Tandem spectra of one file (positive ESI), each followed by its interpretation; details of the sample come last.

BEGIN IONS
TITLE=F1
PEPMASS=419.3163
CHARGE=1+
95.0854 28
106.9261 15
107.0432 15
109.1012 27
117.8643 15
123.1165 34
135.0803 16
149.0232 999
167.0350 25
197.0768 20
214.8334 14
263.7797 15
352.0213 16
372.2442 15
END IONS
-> Ion C26H43O4+, likely [M+H]+ of C26H42O4; structure open. Likely class: Benzene and substituted derivatives. Eluted at 2284 s.
Candidates for C26H42O4 [M+H]+, with the chance of each: Diisononyl phthalate, CC(C)CCCCCCOC(=O)c1ccccc1C(=O)OCCCCCCC(C)C 0.30 | Octyl decyl phthalate, CCCCCCCCCCOC(=O)c1ccccc1C(=O)OCCCCCCCC 0.03 | Dinonyl phthalate, CCCCCCCCCOC(=O)c1ccccc1C(=O)OCCCCCCCCC 0.03 | something else 0.64

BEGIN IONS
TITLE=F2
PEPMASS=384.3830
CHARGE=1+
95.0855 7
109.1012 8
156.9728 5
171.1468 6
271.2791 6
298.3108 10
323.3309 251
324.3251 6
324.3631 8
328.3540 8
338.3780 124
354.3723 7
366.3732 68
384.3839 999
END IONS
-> Main product ions: 366.3732 C24H48NO+, 338.3780 C23H48N+, 323.3309 C22H43O+, 298.3108 C19H40NO+. Ion C24H50NO2+, likely [M+H]+ of C24H49NO2; structure open. Eluted at 2362 s.
Candidates for C24H49NO2 [M+H]+, with the chance of each: NAE 22:0, CCCCCCCCCCCCCCCCCCCCCC(=O)NCCO 0.29 | something else 0.71

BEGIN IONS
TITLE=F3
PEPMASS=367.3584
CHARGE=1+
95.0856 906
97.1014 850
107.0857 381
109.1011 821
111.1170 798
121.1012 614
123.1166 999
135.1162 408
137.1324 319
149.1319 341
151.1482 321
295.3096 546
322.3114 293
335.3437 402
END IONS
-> Assigned ions: 123.1166 C9H15+, 121.1012 C9H13+, 111.1170 C8H15+, 109.1011 C8H13+, 97.1014 C7H13+, 95.0856 C7H11+. Ion C24H47O2+, likely [M+H]+ of C24H46O2; structure open. Likely class: Fatty Acyls. Eluted at 2366 s.

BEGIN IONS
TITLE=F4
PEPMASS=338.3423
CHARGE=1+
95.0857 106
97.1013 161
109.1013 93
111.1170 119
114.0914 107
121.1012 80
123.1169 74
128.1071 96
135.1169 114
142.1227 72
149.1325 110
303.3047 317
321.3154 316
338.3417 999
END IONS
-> Fragments: 321.3154 C22H41O+, 303.3047 C22H39+, 97.1013 C7H13+. Ion C22H44NO+, likely [M+H]+ of C22H43NO; structure open. Likely class: Fatty Acyls. Eluted at 2379 s.

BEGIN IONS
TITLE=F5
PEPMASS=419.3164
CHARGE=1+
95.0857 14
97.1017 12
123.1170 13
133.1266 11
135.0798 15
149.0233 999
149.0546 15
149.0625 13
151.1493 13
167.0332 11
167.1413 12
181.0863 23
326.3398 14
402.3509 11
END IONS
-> Ion C26H43O4+, likely [M+H]+ of C26H42O4; structure open. Likely class: Benzene and substituted derivatives. Eluted at 2423 s.
Candidates for C26H42O4 [M+H]+, with the chance of each: Diisononyl phthalate, CC(C)CCCCCCOC(=O)c1ccccc1C(=O)OCCCCCCC(C)C 0.30 | Octyl decyl phthalate, CCCCCCCCCCOC(=O)c1ccccc1C(=O)OCCCCCCCC 0.03 | Dinonyl phthalate, CCCCCCCCCOC(=O)c1ccccc1C(=O)OCCCCCCCCC 0.03 | something else 0.64

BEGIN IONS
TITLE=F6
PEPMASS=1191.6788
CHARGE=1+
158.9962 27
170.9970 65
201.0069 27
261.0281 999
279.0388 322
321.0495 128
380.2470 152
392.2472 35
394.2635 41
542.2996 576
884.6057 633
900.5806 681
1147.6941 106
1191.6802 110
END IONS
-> No confident match or formula. Eluted at 2449 s.

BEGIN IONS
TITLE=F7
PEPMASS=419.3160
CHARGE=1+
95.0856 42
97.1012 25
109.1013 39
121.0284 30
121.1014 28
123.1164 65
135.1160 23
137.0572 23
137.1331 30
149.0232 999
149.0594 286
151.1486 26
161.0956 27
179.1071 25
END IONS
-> Peaks explained: 149.0594 C9H9O2+, 149.0232 C8H5O3+, 123.1164 C9H15+, 95.0856 C7H11+. Ion C26H43O4+, likely [M+H]+ of C26H42O4; structure open. Likely class: Benzene and substituted derivatives. Eluted at 2491 s.
Candidates for C26H42O4 [M+H]+, with the chance of each: Diisononyl phthalate, CC(C)CCCCCCOC(=O)c1ccccc1C(=O)OCCCCCCC(C)C 0.30 | Octyl decyl phthalate, CCCCCCCCCCOC(=O)c1ccccc1C(=O)OCCCCCCCC 0.03 | Dinonyl phthalate, CCCCCCCCCOC(=O)c1ccccc1C(=O)OCCCCCCCCC 0.03 | something else 0.64

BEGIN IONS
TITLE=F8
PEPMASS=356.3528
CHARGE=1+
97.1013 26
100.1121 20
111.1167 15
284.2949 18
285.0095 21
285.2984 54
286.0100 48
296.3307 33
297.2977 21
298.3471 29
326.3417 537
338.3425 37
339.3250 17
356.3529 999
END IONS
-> Fragment formulas: 338.3425 C22H44NO+, 326.3417 C21H44NO+, 298.3471 C20H44N+, 296.3307 C20H42N+, 97.1013 C7H13+. Ion C22H46NO2+, likely [M+H]+ of C22H45NO2; structure open. Eluted at 2502 s.

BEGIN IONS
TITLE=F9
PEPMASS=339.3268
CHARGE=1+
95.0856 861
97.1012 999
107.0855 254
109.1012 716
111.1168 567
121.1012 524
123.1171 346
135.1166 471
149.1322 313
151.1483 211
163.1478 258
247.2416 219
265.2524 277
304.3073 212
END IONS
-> Assigned ions: 97.1012 C7H13+, 95.0856 C7H11+. Ion C22H43O2+, likely [M+H]+ of C22H42O2; structure open. Eluted at 2535 s.

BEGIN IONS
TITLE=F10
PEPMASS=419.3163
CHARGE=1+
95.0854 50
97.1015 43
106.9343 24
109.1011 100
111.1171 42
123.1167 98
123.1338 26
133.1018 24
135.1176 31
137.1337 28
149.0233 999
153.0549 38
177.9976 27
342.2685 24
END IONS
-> Fragment formulas: 149.0233 C8H5O3+, 123.1167 C9H15+, 109.1011 C8H13+, 95.0854 C7H11+. Ion C26H43O4+, likely [M+H]+ of C26H42O4; structure open. Likely class: Benzene and substituted derivatives. Eluted at 2552 s.
Candidates for C26H42O4 [M+H]+, with the chance of each: Diisononyl phthalate, CC(C)CCCCCCOC(=O)c1ccccc1C(=O)OCCCCCCC(C)C 0.30 | Octyl decyl phthalate, CCCCCCCCCCOC(=O)c1ccccc1C(=O)OCCCCCCCC 0.03 | Dinonyl phthalate, CCCCCCCCCOC(=O)c1ccccc1C(=O)OCCCCCCCCC 0.03 | something else 0.64

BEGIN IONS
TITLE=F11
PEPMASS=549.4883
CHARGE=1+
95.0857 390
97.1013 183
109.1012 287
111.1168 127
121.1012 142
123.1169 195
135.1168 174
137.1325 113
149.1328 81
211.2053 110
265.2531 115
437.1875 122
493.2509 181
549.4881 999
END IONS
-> Assigned ions: 135.1168 C10H15+, 123.1169 C9H15+, 121.1012 C9H13+, 109.1012 C8H13+, 97.1013 C7H13+, 95.0857 C7H11+. Ion C35H65O4+, likely [M+H-H2O]+ of C35H66O5; structure open. Likely class: Glycerolipids. Eluted at 2561 s.

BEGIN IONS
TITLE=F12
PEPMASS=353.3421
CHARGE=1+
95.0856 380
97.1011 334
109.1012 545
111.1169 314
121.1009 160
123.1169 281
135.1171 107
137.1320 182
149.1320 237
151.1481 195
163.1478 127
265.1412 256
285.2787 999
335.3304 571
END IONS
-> Fragments: 335.3304 C23H43O+, 285.2787 C18H37O2+, 109.1012 C8H13+, 95.0856 C7H11+. Ion C23H45O2+, likely [M+H]+ of C23H44O2; structure open. Eluted at 2604 s.

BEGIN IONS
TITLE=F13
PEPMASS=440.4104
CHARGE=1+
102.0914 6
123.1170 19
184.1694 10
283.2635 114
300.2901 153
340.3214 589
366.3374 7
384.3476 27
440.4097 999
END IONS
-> Fragment formulas: 340.3214 C21H42NO2+, 300.2901 C18H38NO2+, 283.2635 C18H35O2+. Ion C27H54NO3+, likely [M+H]+ of C27H53NO3; structure open. Eluted at 2613 s.
Candidates for C27H53NO3 [M+H]+, with the chance of each: CCCCCCCCCCCCCCCC(=O)OCCN1C(C)(C)CC(O)CC1(C)C (in silico) 0.20 | something else 0.80

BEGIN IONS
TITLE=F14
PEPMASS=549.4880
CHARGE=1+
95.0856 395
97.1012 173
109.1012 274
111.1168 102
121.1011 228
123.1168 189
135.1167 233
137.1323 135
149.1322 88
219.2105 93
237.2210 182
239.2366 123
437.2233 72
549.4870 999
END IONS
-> Ion C35H65O4+, likely [M+H-H2O]+ of C35H66O5; structure open. Likely class: Glycerolipids. Eluted at 2620 s.

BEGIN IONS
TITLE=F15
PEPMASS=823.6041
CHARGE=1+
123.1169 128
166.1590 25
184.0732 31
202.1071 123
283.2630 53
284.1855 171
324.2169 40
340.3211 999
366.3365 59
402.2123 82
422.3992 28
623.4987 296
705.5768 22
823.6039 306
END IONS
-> Unknown. Eluted at 2638 s.

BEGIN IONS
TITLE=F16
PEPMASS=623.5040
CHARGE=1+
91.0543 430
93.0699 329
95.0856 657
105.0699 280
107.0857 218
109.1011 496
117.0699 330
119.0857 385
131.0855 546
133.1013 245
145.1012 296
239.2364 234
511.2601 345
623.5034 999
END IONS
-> Peaks explained: 131.0855 C10H11+, 109.1011 C8H13+, 95.0856 C7H11+, 91.0543 C7H7+. Ion C41H67O4+, likely [M+H-H2O]+ of C41H68O5; structure open. Likely class: Glycerolipids. Eluted at 2671 s.

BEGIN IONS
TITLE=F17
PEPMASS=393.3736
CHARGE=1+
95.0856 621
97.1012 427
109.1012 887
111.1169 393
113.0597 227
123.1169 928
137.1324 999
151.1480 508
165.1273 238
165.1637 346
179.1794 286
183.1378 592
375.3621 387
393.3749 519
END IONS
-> Main product ions: 137.1324 C10H17+, 123.1169 C9H15+, 109.1012 C8H13+, 95.0856 C7H11+. Best ion formula, uncertain: C26H49O2+. Eluted at 2694 s.

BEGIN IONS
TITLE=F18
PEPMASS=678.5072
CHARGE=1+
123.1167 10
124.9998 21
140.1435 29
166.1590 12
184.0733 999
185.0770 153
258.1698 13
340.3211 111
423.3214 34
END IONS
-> Main product ions: 340.3211 C21H42NO2+, 184.0733 C5H15NO4P+. Fragments are those of a phosphatidylcholine. Mass fits PC 28:0, C36H72NO8P, as [M+H]+. Eluted at 2747 s.

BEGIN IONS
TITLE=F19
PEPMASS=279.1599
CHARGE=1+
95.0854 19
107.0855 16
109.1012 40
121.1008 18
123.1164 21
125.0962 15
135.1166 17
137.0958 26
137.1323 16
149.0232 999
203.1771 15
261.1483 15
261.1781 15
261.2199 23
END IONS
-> Fragments: 149.0232 C8H5O3+, 137.0958 C9H13O+, 123.1164 C9H15+, 121.1008 C9H13+, 109.1012 C8H13+, 95.0854 C7H11+. Tentative: Dibutyl phthalate (C16H22O4, [M+H]+), CCCCOC(=O)c1ccccc1C(=O)OCCCC, or a close isomer. Belongs to Benzenoids > Benzene and substituted derivatives. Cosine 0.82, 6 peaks. Eluted at 2785 s.

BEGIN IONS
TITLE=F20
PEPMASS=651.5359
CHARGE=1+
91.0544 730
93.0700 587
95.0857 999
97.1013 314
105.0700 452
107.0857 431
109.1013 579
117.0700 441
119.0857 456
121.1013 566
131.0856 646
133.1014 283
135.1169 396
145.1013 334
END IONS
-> Ion C43H71O4+, likely [M+H-H2O]+ of C43H72O5; structure open. Likely class: Glycerolipids. Eluted at 2794 s.

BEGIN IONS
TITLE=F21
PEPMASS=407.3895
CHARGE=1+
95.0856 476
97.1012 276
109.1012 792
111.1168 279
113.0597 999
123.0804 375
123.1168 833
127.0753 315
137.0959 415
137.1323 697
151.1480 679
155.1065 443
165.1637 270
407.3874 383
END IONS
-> Fragment formulas: 151.1480 C11H19+, 137.1323 C10H17+, 123.1168 C9H15+, 113.0597 C6H9O2+, 109.1012 C8H13+, 95.0856 C7H11+. The ion is C27H51O2+. Eluted at 2803 s.

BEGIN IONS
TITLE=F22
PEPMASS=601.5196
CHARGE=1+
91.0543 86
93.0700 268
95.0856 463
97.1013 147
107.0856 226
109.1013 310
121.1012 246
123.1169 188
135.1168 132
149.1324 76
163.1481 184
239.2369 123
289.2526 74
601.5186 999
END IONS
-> Fragment formulas: 109.1013 C8H13+, 95.0856 C7H11+, 93.0700 C7H9+. Ion C39H69O4+, likely [M+H-H2O]+ of C39H70O5; structure open. Likely class: Glycerolipids. Eluted at 2828 s.

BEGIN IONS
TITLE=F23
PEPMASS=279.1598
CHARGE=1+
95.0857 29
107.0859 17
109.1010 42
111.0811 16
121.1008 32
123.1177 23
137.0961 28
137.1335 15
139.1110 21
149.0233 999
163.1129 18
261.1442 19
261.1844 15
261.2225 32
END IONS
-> Main product ions: 149.0233 C8H5O3+, 121.1008 C9H13+, 109.1010 C8H13+, 95.0857 C7H11+. Tentative: Dibutyl phthalate (C16H22O4, [M+H]+), C(C)CCOC(=O)c1ccccc1C(=O)OCCCC, or a close isomer. Class: Benzenoids / Benzene and substituted derivatives. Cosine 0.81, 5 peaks. Eluted at 2845 s.

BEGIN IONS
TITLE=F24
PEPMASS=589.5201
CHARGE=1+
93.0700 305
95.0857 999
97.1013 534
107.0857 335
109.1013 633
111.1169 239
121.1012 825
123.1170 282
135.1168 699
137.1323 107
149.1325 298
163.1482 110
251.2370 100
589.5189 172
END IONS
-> Peaks explained: 135.1168 C10H15+, 121.1012 C9H13+, 109.1013 C8H13+, 107.0857 C8H11+, 97.1013 C7H13+, 95.0857 C7H11+. Ion C38H69O4+, likely [M+H-H2O]+ of C38H70O5; structure open. Likely class: Glycerolipids. Eluted at 2856 s.

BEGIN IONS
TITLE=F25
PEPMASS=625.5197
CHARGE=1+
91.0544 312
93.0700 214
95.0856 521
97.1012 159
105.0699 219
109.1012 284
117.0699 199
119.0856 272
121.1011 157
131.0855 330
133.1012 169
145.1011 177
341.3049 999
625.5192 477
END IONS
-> Peaks explained: 341.3049 C21H41O3+, 131.0855 C10H11+, 95.0856 C7H11+, 91.0544 C7H7+. Ion C41H69O4+, likely [M+H-H2O]+ of C41H70O5; structure open. Likely class: Glycerolipids. Eluted at 2859 s.

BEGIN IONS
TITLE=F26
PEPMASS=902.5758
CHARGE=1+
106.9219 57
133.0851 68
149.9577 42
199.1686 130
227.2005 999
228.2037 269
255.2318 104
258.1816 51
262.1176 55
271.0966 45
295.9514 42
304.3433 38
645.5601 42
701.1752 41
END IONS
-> [M+NH4]+ of PI 38:5, C47H81O13P. This ion alone may not settle the call. Eluted at 2860 s.

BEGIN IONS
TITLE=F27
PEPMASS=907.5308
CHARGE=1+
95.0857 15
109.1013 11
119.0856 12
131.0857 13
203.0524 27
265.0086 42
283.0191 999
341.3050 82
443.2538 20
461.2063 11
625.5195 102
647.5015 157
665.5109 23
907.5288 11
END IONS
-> Ion C47H81NaO13P+, likely [M+Na]+ of C47H81O13P; structure open. Likely class: Glycerophospholipids. Eluted at 2864 s.

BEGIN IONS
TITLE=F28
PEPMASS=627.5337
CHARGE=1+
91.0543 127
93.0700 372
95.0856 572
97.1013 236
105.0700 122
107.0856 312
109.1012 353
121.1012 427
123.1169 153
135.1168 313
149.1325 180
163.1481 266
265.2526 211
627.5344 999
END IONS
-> Fragment formulas: 121.1012 C9H13+, 95.0856 C7H11+, 93.0700 C7H9+. Ion C41H71O4+, likely [M+H-H2O]+ of C41H72O5; structure open. Likely class: Glycerolipids. Eluted at 2868 s.

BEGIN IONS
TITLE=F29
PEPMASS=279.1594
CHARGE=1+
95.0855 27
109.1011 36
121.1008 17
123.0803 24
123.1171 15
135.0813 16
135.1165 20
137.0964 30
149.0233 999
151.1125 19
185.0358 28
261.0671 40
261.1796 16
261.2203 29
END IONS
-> Main product ions: 149.0233 C8H5O3+, 137.0964 C9H13O+, 135.1165 C10H15+, 123.0803 C8H11O+, 109.1011 C8H13+, 95.0855 C7H11+. Formula C16H22O4, ion [M+H]+. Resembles Dibutyl phthalate (CCCCOC(=O)c1ccccc1C(=O)OCCCC) but not peak for peak; possibly an isomer. Belongs to Benzenoids > Benzene and substituted derivatives. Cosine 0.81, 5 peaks. Eluted at 2910 s.

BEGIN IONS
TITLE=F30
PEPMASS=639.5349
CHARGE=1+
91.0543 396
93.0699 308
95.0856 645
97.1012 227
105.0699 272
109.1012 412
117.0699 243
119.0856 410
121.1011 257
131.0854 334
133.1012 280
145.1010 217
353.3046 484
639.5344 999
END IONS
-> Fragment formulas: 353.3046 C22H41O3+, 95.0856 C7H11+. Best ion formula, uncertain: C42H71O4+. Eluted at 2914 s.

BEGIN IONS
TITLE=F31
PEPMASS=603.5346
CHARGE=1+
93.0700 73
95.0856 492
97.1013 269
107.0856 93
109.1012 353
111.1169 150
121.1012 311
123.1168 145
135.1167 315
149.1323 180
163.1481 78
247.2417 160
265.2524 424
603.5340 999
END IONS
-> Main product ions: 265.2524 C18H33O+, 109.1012 C8H13+, 95.0856 C7H11+. Ion C39H71O4+, likely [M+H-H2O]+ of C39H72O5; structure open. Likely class: Glycerolipids. Eluted at 2966 s.

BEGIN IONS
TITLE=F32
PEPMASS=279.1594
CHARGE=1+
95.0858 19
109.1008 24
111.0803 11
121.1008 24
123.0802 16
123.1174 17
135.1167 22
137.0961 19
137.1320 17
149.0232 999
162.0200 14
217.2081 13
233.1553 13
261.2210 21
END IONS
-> Fragment formulas: 149.0232 C8H5O3+, 109.1008 C8H13+. Dibutyl phthalate, C16H22O4, [M+H]+, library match (level 2). SMILES CCCCOC(=O)c1ccccc1C(=O)OCCCC Isomers are not excluded. Belongs to Benzene and substituted derivatives. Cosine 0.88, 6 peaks. Eluted at 2977 s.

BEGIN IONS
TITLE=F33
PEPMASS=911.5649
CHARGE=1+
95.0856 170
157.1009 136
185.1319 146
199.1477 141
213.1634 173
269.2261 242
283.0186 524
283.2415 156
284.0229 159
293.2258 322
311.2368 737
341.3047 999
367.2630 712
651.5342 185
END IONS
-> Peaks explained: 341.3047 C21H41O3+, 283.2415 C21H31+, 269.2261 C20H29+, 213.1634 C16H21+, 185.1319 C14H17+, 95.0856 C7H11+. Ion C49H84O13P+, likely [M+H]+ of C49H83O13P; structure open. Likely class: Glycerophospholipids. Eluted at 2978 s.

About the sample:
Source: Homo sapiens
MS platform: LTQ Orbitrap Velos
Time: 48 h
Method: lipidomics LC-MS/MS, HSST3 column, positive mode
Material: primary lung fibroblasts
Treatment: icMERS-CoV infection
Project: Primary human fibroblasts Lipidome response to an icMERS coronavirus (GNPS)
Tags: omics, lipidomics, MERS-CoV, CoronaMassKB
